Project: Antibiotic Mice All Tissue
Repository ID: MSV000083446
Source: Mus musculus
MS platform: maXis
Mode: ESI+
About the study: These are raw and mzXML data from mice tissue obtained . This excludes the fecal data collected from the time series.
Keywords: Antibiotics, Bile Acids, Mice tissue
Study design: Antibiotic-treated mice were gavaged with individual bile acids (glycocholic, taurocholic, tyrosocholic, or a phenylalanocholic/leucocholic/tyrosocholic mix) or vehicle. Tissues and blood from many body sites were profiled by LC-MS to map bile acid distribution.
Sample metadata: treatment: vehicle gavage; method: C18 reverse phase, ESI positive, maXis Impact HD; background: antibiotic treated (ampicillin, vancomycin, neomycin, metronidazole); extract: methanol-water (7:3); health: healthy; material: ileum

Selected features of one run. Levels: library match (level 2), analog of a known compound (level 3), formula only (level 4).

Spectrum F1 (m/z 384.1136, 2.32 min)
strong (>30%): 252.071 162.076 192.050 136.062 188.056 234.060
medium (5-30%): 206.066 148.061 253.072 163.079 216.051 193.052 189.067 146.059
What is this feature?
C14H17N5O8, [M+H]+: S-N6-succinyladenosine or an isomer (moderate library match). O=C(O)CC(Nc1ncnc2c1ncn2C1OC(CO)C(O)C1O)C(=O)O. Compound class: Purine nucleosides.

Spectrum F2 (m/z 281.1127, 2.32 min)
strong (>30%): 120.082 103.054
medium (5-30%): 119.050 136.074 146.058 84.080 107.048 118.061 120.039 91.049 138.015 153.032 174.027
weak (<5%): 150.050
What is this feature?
Ion C13H17N2O5+, likely [M+H]+ of C13H16N2O5; structure open. Class: Carboxylic acids and derivatives.
Peak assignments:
  120.082 C8H10N+
  119.050 C8H7O+
  107.048 C7H7O+
  103.054 C8H7+
  91.049 C2H7N2O2+
  84.080 C5H10N+
Possible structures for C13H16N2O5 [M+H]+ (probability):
  H-phe-asp-oh, NC(Cc1ccccc1)C(=O)NC(CC(=O)O)C(=O)O (0.23)
  Asp-Phe, NC(CC(=O)O)C(=O)NC(Cc1ccccc1)C(=O)O (0.04)
  CC(NC(=O)NC(Cc1ccccc1)C(=O)O)C(=O)O (in silico) (0.03)
  not listed (0.70)

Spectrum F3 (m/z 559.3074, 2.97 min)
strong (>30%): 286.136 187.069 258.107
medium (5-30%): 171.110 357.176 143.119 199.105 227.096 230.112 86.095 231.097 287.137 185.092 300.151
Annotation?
Ion C24H43N6O9+, likely [M+H]+ of C24H42N6O9; structure open. Class: Carboxylic acids and derivatives.
Peak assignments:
  227.096 C5H15N4O6+
  199.105 C4H15N4O5+
  185.092 C8H13N2O3+
  143.119 C7H15N2O+
  86.095 C5H12N+

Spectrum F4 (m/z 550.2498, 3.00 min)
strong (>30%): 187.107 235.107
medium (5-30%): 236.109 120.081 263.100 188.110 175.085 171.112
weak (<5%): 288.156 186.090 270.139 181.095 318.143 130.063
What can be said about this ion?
Ion C25H36N5O9+, likely [M+H]+ of C25H35N5O9; structure open. Class: Polypeptides.
Peak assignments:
  288.156 C12H22N3O5+
  235.107 C12H15N2O3+
  187.107 C8H15N2O3+
  186.090 C12H12NO+
  171.112 C8H15N2O2+
  120.081 C8H10N+
Possible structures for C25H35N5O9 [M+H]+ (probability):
  CC(NC(=O)C1CCCN1C(=O)C(NC(=O)C(Cc1ccccc1)NC(=O)C(N)CC(=O)O)C(C)O)C(=O)O (in silico) (0.21)
  not listed (0.79)

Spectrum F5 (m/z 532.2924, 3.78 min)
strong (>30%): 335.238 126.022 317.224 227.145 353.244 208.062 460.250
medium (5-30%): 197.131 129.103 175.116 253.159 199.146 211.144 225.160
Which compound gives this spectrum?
Ion C26H46NO8S+, likely [M+H]+ of C26H45NO8S; structure open.
Peak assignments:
  460.250 C26H38NO4S+ (loss of H8O4)
  317.224 C24H29+
  253.159 C18H21O+
  208.062 C10H10NO4+
  197.131 C15H17+
  175.116 C9H19OS+
  126.022 C2H8NO3S+
Possible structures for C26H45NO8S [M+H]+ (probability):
  CC(CCC(=O)NCCS(=O)(=O)O)C1CCC2(O)C3C(O)CC4CC(O)CC(O)C4(C)C3CCC12C (0.04)
  CC(CCC(=O)NCCS(=O)(=O)O)C1CCC2C3C(O)C(O)C4CC(O)CCC4(C)C3CC(O)C12C (in silico) (0.03)
  CC(CCC(=O)NCCS(=O)(=O)O)C1CCC2C3C(O)CC4CC(O)CC(O)C4(C)C3CC(O)C12C (in silico) (0.03)
  not listed (0.90)

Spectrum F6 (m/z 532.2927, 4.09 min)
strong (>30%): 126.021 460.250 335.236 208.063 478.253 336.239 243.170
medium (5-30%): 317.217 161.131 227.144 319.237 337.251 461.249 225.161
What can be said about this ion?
Ion C26H46NO8S+, likely [M+H]+ of C26H45NO8S; structure open. Class: Steroids and steroid derivatives.
Peak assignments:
  460.250 C26H38NO4S+ (loss of H8O4)
  337.251 C24H33O+
  335.236 C24H31O+
  227.144 C16H19O+
  208.063 C7H14NO4S+
  126.021 C2H8NO3S+
Possible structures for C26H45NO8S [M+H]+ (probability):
  CC(CCC(=O)NCCS(=O)(=O)O)C1CCC2C3C(O)C(O)C4CC(O)C(O)CC4(C)C3CCC12C (in silico) (0.08)
  CC(CCC(=O)NCCS(=O)(=O)O)C1CCC2C3C(O)CC4C(O)C(O)CCC4(C)C3CC(O)C12C (0.07)
  CC(CCC(=O)NCCS(=O)(=O)O)C1CCC2(O)C3C(O)CC4CC(O)CC(O)C4(C)C3CCC12C (0.05)
  CC(CCC(=O)NCCS(=O)(=O)O)C1CCC2C3C(O)C(O)C4CC(O)CCC4(C)C3CC(O)C12C (in silico) (0.03)
  not listed (0.77)

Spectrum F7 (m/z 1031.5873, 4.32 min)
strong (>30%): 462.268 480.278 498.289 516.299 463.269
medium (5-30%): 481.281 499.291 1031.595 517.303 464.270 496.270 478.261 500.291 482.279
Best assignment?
Ion formula C52H91N2O14S2+; adduct and structure open.

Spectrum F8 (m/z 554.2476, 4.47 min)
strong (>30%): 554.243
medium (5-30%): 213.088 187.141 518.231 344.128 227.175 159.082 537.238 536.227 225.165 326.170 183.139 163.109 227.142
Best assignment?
Not annotated.

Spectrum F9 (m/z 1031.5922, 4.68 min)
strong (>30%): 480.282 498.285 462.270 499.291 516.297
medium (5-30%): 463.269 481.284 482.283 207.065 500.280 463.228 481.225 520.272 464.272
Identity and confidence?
Ion formula C52H91N2O14S2+; adduct and structure open. Class: Steroids and steroid derivatives.
Peak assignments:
  207.065 C11H11O4+
Possible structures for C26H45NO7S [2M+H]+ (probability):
  taurohyocholic acid, CC(CCC(=O)NCCS(=O)(=O)O)C1CCC2C3C(O)C(O)C4CC(O)CCC4(C)C3CCC12C (0.30)
  Taurocholic acid, CC(CCC(=O)NCCS(=O)(=O)O)C1CCC2C3C(O)CC4CC(O)CCC4(C)C3CC(O)C12C (0.10)
  not listed (0.60)

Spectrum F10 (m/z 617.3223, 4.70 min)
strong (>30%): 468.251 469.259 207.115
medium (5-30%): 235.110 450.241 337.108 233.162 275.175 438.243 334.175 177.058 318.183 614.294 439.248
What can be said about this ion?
No confident match or formula.

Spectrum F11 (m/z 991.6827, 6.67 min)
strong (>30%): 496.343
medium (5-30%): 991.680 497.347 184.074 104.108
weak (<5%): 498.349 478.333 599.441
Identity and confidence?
Ion formula C48H101N2O14P2+; adduct and structure open. Class: Glycerophospholipids.
Peak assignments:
  991.680 C48H101N2O14P2+ precursor
  104.108 C5H14NO+

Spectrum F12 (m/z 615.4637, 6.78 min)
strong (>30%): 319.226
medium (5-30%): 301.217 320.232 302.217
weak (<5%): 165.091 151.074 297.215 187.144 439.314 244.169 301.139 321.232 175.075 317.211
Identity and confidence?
Ion formula C36H64NaO6+; adduct and structure open.

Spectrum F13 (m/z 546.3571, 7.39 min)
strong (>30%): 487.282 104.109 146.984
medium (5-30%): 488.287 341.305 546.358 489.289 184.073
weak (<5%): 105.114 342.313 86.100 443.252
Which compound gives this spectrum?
LPC 18:0, C26H54NO7P, [M+Na]+ (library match). Branching and the place of the chain on the backbone are not determined. Belongs to lysophosphatidylcholine.
Peak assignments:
  546.358 C26H54NNaO7P+ precursor
  487.282 C23H45NaO7P+ (loss of C3H9N)
  341.305 C21H41O3+
  146.984 C4H4O4P+

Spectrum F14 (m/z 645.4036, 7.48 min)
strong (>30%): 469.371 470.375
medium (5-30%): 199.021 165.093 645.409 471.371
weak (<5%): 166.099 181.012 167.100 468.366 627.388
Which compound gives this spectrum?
Ion C35H58NaO9+, likely [M+Na]+ of C35H58O9; structure open.
Peak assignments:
  471.371 C27H51O6+
  469.371 C31H49O3+
  199.021 C6H8NaO6+

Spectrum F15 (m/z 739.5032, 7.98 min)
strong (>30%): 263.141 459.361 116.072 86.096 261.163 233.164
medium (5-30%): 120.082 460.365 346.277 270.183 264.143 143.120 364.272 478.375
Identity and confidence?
Ion C42H67N4O7+, likely [M+H]+ of C42H66N4O7; structure open. Class: Carboxylic acids and derivatives.
Peak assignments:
  346.277 C22H36NO2+
  261.163 C20H21+
  233.164 C14H21N2O+
  120.082 C8H10N+
  116.072 C5H10NO2+
  86.096 C5H12N+

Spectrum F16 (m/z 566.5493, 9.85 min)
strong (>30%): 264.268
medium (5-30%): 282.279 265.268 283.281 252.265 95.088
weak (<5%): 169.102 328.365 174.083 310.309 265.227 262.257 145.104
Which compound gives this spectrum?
Level 3: Cer 18:1;O2/18:0 | C36H71NO3 | [M+H]+.
Peak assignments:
  310.309 C20H40NO+
  282.279 C18H36NO+
  264.268 C18H34N+

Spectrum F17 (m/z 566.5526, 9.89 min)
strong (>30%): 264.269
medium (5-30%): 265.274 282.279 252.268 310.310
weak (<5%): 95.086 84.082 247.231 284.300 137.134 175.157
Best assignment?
Head-group and chain ions give ceramide: Cer 18:1;O2/18:0, C36H71NO3, [M+H]+.
Peak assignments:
  310.310 C20H40NO+
  282.279 C18H36NO+
  264.269 C18H34N+
  252.268 C17H34N+
  95.086 C7H11+
  84.082 C5H10N+

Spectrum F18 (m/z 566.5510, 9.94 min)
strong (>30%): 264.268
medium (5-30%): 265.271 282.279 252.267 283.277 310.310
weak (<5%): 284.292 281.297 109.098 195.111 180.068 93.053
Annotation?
Fragments are those of a ceramide. Mass fits Cer 18:1;O2/18:0, C36H71NO3, as [M+H]+. Double-bond positions are not determined.
Peak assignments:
  310.310 C20H40NO+
  284.292 C18H38NO+
  282.279 C18H36NO+
  264.268 C18H34N+
  252.267 C17H34N+

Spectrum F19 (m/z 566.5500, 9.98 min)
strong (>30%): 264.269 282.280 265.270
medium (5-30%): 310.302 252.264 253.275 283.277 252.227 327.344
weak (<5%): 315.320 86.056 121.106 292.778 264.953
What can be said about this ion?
ceramide; Cer 18:1;O2/18:0; C36H71NO3; [M+H]+.
Peak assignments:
  282.280 C18H36NO+
  264.269 C18H34N+

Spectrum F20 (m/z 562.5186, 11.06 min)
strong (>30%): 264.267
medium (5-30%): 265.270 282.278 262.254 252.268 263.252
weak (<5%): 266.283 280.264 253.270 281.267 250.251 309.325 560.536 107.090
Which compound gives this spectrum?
[M+H]+ of Cer 18:1;O2/18:2, C36H67NO3 (rule-based lipid annotation).
Peak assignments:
  282.278 C18H36NO+
  264.267 C18H34N+
  262.254 C18H32N+
  252.268 C17H34N+
